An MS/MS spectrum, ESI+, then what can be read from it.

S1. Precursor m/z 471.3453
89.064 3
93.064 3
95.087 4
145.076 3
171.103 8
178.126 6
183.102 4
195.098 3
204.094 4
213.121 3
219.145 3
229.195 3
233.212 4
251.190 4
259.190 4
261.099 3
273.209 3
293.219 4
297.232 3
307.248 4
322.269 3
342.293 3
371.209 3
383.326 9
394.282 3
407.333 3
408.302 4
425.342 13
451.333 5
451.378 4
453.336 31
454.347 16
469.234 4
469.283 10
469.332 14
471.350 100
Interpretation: Ion formula C30H47O4+; adduct and structure open. Confidence 0.91. Retention time: 7.1 min.
Assigned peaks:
471.350: C30H47O4+ (precursor)
453.336: C30H45O3+ (H2O lost)
425.342: C29H45O2+ (CH2O2 lost)
407.333: C29H43O+ (CH2O2 + H2O lost)
259.190: C14H27O4+
233.212: C13H29O3+
229.195: C17H25+
183.102: C10H15O3+
171.103: C9H15O3+
95.087: C7H11+
Ranked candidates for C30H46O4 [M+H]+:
enoxolone, CC1(C(=O)O)CCC2(C)CCC3(C)C(=CC(=O)C4C5(C)CCC(O)C(C)(C)C5CCC43C)C2C1 0.32
Gypsogenin, CC1(C)CCC2(C(=O)O)CCC3(C)C(=CCC4C5(C)CCC(O)C(C)(C=O)C5CCC43C)C2C1 0.06
Dillenic acid B, CC1(C(=O)O)CCC2(C)CCC3(C)C(=CCC4C5(C)CC(=O)C(O)C(C)(C)C5CCC43C)C2C1 0.03
something else 0.59

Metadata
Source given for the study: environmental samples
MS platform: maXis
Method: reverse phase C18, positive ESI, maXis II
Treatment: cadaver decomposition
Setting: semi-arid steppe facility
Material: soil swab near human cadaver
Title: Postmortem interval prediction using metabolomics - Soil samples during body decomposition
